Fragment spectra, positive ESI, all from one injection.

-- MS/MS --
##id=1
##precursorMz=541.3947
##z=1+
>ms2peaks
57.0342;10 "C3H5O+"
59.0500;100 "C3H7O+"
89.0603;6 "C4H9O2+"
101.0602;18 "C5H9O2+"
117.0912;19 "C6H13O2+"
Result: PPG (9), CC(O)COC(C)COC(C)COC(C)COC(C)COC(C)COC(C)COC(C)COC(C)CO or a close isomer (C27H56O10, [M+H]+). tR 1229 s.
Chance of each structure for C27H56O10 [M+H]+: PPG (9), CC(O)COC(C)COC(C)COC(C)COC(C)COC(C)COC(C)COC(C)COC(C)CO (0.46); something else (0.54)

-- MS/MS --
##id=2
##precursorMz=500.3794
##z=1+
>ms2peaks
57.0342;9 "C3H5O+"
59.0499;100 "C3H7O+"
115.0756;3
117.0910;28 "C6H13O2+"
175.1329;7 "C9H19O3+"
270.8755;3
274.8711;3
274.9520;7
276.9500;10
334.8063;3
336.8018;9
337.8055;3
338.8005;19
360.7850;3
362.7821;7
364.7817;13
Result: PPG (8), CC(O)COC(C)COC(C)COC(C)COC(C)COC(C)COC(C)COC(C)CO or a close isomer (C24H50O9, [M+NH4]+). tR 1231 s.
Chance of each structure for C24H50O9 [M+NH4]+: PPG (8), CC(O)COC(C)COC(C)COC(C)COC(C)COC(C)COC(C)COC(C)CO (0.40); CC(O)COC(C)COC(C)COC(C)COCC(C)OCC(C)OCC(C)OCC(C)O (0.10); something else (0.50)

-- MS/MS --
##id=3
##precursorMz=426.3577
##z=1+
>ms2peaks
60.0816;16 "C3H10N+"
85.0289;100 "C4H5O2+"
367.2846;3
426.3576;38 "C25H48NO4+ (precursor)"
Result: The ion is C25H48NO4+. tR 1232 s.

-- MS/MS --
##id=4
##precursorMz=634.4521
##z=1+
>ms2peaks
57.0707;8 "C4H9+"
64.0483;4
71.0862;40 "C5H11+"
85.1016;21 "C6H13+"
87.0445;21 "C4H7O2+"
89.0601;100 "C4H9O2+"
95.0097;4
104.1072;9
121.0652;7 "C8H9O+"
133.0859;64 "C6H13O3+"
165.0912;8 "C10H13O2+"
177.1117;9 "C8H17O4+"
209.1184;5 "C12H17O3+"
247.2050;32
291.2315;38
309.2033;6
507.2464;8
Result: The ion is C33H64NO10+. tR 1233 s.

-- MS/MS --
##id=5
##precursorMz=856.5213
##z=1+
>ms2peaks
168.1386;5 "C10H18NO+"
462.3197;12
654.3970;9
672.4103;15 "C35H60O12+•"
802.4856;3
820.4979;39
821.4973;10
838.5105;100 "C48H72NO11+ loss of H2O"
839.5124;27
856.5182;12 "C48H74NO12+ (precursor)"
Result: C48H74NO12+; most likely C48H73NO12 as [M+H]+. No structure assigned. tR 1233 s.
Chance of each structure for C48H73NO12 [M+H]+: Azaspiracid-2, C=C(CC12CC(C)CC(O1)C1OC3(CC1O2)NCC(C)CC3C)C1OC(O)(C(O)C2CC3OC4(CCC5(CC(C)=CC(C=CCCC(=O)O)O5)O4)C(C)CC3O2)C(C)CC1C (0.28); C=C(CC12CC(C)CC(O1)C1OC3(CC1O2)NCC(C)CC3C)C1OC(O)(C(O)C2CC3OC4(CCC5(C=CCC(C=CCCC(=O)OC)O5)O4)C(C)CC3O2)C(C)CC1C (0.06); C=C(CC12CC(C)CC(O1)C1OC3(CC1O2)NCC(C)CC3C)C1OC(O)(C(O)C2CC3CC(C)C4(CCC5(C=C(C)CC(C=CCCC(=O)O)O5)O4)OC3O2)C(C)CC1C (0.03); something else (0.63)

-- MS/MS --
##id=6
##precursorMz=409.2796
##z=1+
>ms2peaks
57.0706;7 "C4H9+"
59.0499;21 "C3H7O+"
71.0863;6 "C5H11+"
89.0602;18 "C4H9O2+"
101.0601;100 "C5H9O2+"
340.7995;6
Result: C20H41O8+; most likely C20H40O8 as [M+H]+. No structure assigned. Likely class: Carboxylic acids and derivatives. tR 1234 s.

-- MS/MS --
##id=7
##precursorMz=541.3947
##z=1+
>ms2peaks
57.0342;9 "C3H5O+"
59.0499;100 "C3H7O+"
89.0603;6 "C4H9O2+"
101.0599;17 "C5H9O2+"
117.0915;27 "C6H13O2+"
146.9817;3
Result: PPG (9), CC(O)COC(C)COC(C)COC(C)COC(C)COC(C)COC(C)COC(C)COC(C)CO or a close isomer (C27H56O10, [M+H]+). Likely class: Organooxygen compounds. tR 1235 s.
Chance of each structure for C27H56O10 [M+H]+: PPG (9), CC(O)COC(C)COC(C)COC(C)COC(C)COC(C)COC(C)COC(C)COC(C)CO (0.46); something else (0.54)

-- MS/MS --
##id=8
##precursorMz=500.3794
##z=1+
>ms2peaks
57.0343;10 "C3H5O+"
59.0499;100 "C3H7O+"
117.0914;30 "C6H13O2+"
175.1332;4 "C9H19O3+"
270.8766;3
272.8741;4
276.9499;13
336.8032;13
338.8011;29
362.7813;3
364.7821;11
Result: PPG (8), CC(O)COC(C)COC(C)COC(C)COC(C)COC(C)COC(C)COC(C)CO or a close isomer (C24H50O9, [M+NH4]+). tR 1238 s.
Chance of each structure for C24H50O9 [M+NH4]+: PPG (8), CC(O)COC(C)COC(C)COC(C)COC(C)COC(C)COC(C)COC(C)CO (0.40); CC(O)COC(C)COC(C)COC(C)COCC(C)OCC(C)OCC(C)OCC(C)O (0.10); something else (0.50)

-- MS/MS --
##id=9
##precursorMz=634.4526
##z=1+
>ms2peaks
57.0707;11 "C4H9+"
71.0862;30 "C5H11+"
82.9859;4
85.1018;7 "C6H13+"
87.0447;10 "C4H7O2+"
89.0603;100 "C4H9O2+"
94.8621;4
98.9305;5
104.1078;6
121.0651;9 "C8H9O+"
133.0858;51 "C6H13O3+"
147.0805;4 "C10H11O+"
149.0955;4
165.0915;5 "C10H13O2+"
173.2062;4
177.1123;5 "C8H17O4+"
247.2059;20 "C17H27O+"
291.2324;32 "C19H31O2+"
309.2031;7
379.3656;6
Result: The ion is C33H64NO10+. tR 1240 s.

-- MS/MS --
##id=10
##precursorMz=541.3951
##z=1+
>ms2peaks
57.0342;10 "C3H5O+"
59.0499;100 "C3H7O+"
89.0603;7 "C4H9O2+"
101.0600;16 "C5H9O2+"
117.0914;20 "C6H13O2+"
Result: PPG (9), CC(O)COC(C)COC(C)COC(C)COC(C)COC(C)COC(C)COC(C)COC(C)CO or a close isomer (C27H56O10, [M+H]+). Likely class: Organooxygen compounds. tR 1240 s.
Chance of each structure for C27H56O10 [M+H]+: PPG (9), CC(O)COC(C)COC(C)COC(C)COC(C)COC(C)COC(C)COC(C)COC(C)CO (0.46); something else (0.54)

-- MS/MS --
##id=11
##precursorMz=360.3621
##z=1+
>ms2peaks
55.0550;2 "C4H7+"
57.0706;2 "C4H9+"
58.0658;6 "C3H8N+"
67.0548;3 "C5H7+"
69.0705;2 "C5H9+"
81.0706;3 "C6H9+"
83.0859;2 "C6H11+"
91.0546;14 "C7H7+"
95.0861;2 "C7H11+"
98.9846;3
104.1074;7
119.0858;2 "C9H11+"
170.0338;3
172.0322;3
268.2999;17 "C18H38N+ loss of C7H8"
270.8766;2
298.3012;5
300.2545;6
329.1937;6
334.8064;7
346.8537;2
360.3626;100 "C25H46N+ (precursor)"
Result: The ion is C25H46N+. Likely class: Benzene and substituted derivatives. tR 1240 s.

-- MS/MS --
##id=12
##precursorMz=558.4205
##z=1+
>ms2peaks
57.0343;6 "C3H5O+"
59.0499;100 "C3H7O+"
89.0602;8 "C4H9O2+"
98.9882;4
115.0762;5 "C6H11O2+"
117.0912;39 "C6H13O2+"
133.0861;4 "C6H13O3+"
156.8740;3
175.1342;4 "C9H19O3+"
227.2554;4
411.2254;8
479.2122;5
501.2709;4
Result: PPG (9), CC(O)COC(C)COC(C)COC(C)COC(C)COC(C)COC(C)COC(C)COC(C)CO or a close isomer (C27H56O10, [M+NH4]+). tR 1241 s.
Chance of each structure for C27H56O10 [M+NH4]+: PPG (9), CC(O)COC(C)COC(C)COC(C)COC(C)COC(C)COC(C)COC(C)COC(C)CO (0.48); something else (0.52)

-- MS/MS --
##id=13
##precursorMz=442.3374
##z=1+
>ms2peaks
57.0342;8 "C3H5O+"
59.0499;100 "C3H7O+"
89.0603;7 "C4H9O2+"
90.9772;6
115.0755;3
117.0912;40 "C6H13O2+"
139.0155;7
175.1332;6 "C9H19O3+"
Result: PPG (7), CC(O)COC(C)COC(C)COC(C)COC(C)COC(C)COC(C)CO or a close isomer (C21H44O8, [M+NH4]+). Likely class: Organooxygen compounds. tR 1242 s.
Chance of each structure for C21H44O8 [M+NH4]+: PPG (7), CC(O)COC(C)COC(C)COC(C)COC(C)COC(C)COC(C)CO (0.34); CC(O)COCC(C)OCC(C)OCC(C)OCC(C)OCC(C)OCC(C)O (0.06); something else (0.60)

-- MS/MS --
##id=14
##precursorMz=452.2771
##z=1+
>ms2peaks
62.0608;15 "C2H8NO+"
69.0704;3
81.0704;5 "C6H9+"
83.0859;3
85.0290;5 "C4H5O2+"
89.0603;4 "C4H9O2+"
95.0861;5 "C7H11+"
97.1016;4
155.0102;5 "C3H8O5P+"
237.2219;4 "C16H29O+"
280.2629;7
311.2580;100
312.2613;11
Result: Level 3: LPE 16:1 | C21H42NO7P | [M+H]+. tR 1243 s.

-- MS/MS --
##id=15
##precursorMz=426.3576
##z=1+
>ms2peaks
60.0815;15 "C3H10N+"
85.0289;100 "C4H5O2+"
426.3577;39 "C25H48NO4+ (precursor)"
Result: The ion is C25H48NO4+. Likely class: Fatty Acyls. tR 1244 s.

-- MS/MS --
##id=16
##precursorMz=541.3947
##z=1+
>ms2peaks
57.0342;8 "C3H5O+"
59.0500;100 "C3H7O+"
89.0602;4 "C4H9O2+"
101.0602;23 "C5H9O2+"
117.0913;22 "C6H13O2+"
146.9813;3
Result: PPG (9), CC(O)COC(C)COC(C)COC(C)COC(C)COC(C)COC(C)COC(C)COC(C)CO or a close isomer (C27H56O10, [M+H]+). Likely class: Organooxygen compounds. tR 1246 s.
Chance of each structure for C27H56O10 [M+H]+: PPG (9), CC(O)COC(C)COC(C)COC(C)COC(C)COC(C)COC(C)COC(C)COC(C)CO (0.47); something else (0.53)

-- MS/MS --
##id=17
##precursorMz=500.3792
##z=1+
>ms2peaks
57.0342;10 "C3H5O+"
59.0500;100 "C3H7O+"
66.8930;17
117.0913;35 "C6H13O2+"
175.1334;6 "C9H19O3+"
270.8774;4
272.8729;4
274.8730;3
274.9535;4
275.9571;3
276.9497;12
334.8058;4
336.8036;11
338.8009;23
360.7837;3
364.7823;4
Result: PPG (8), CC(O)COC(C)COC(C)COC(C)COC(C)COC(C)COC(C)COC(C)CO or a close isomer (C24H50O9, [M+NH4]+). Likely class: Organooxygen compounds. tR 1246 s.
Chance of each structure for C24H50O9 [M+NH4]+: PPG (8), CC(O)COC(C)COC(C)COC(C)COC(C)COC(C)COC(C)COC(C)CO (0.40); CC(O)COC(C)COC(C)COC(C)COCC(C)OCC(C)OCC(C)OCC(C)O (0.10); something else (0.50)

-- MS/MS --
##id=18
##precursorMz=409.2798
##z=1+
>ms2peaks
57.0706;3
59.0500;17 "C3H7O+"
71.0861;8 "C5H11+"
85.1017;6 "C6H13+"
89.0602;16 "C4H9O2+"
101.0601;100 "C5H9O2+"
133.0858;3
186.9953;3
Result: C20H41O8+; most likely C20H40O8 as [M+H]+. No structure assigned. Likely class: Carboxylic acids and derivatives. tR 1247 s.

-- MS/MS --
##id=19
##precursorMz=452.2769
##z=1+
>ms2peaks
59.0500;4
62.0608;16 "C2H8NO+"
81.0704;4
83.0861;3
85.0289;7 "C4H5O2+"
89.0602;5 "C4H9O2+"
95.0861;5 "C7H11+"
97.1017;3
121.1014;4
155.0102;6 "C3H8O5P+"
237.2207;4
280.2635;7 "C18H34NO+ loss of C3H9O6P"
311.2579;100
312.2613;11
Result: Fragments are those of a lysophosphatidylethanolamine. Mass fits LPE 16:1, C21H42NO7P, as [M+H]+. tR 1249 s.

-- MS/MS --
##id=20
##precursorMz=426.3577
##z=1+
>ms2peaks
59.0499;4 "C3H7O+"
60.0816;15 "C3H10N+"
85.0290;100 "C4H5O2+"
144.1020;3
367.2843;3
426.3578;37 "C25H48NO4+ (precursor)"
Result: The ion is C25H48NO4+. Likely class: Fatty Acyls. tR 1249 s.

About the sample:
Organism: Vulcanidas insolatus
Mass spectrometer: Q Exactive
Preparation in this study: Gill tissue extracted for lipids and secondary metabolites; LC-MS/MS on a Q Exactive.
Sample metadata: material: gill tissue
Data set: Bathymodiolus comp
Tags: metabolomics
Accession: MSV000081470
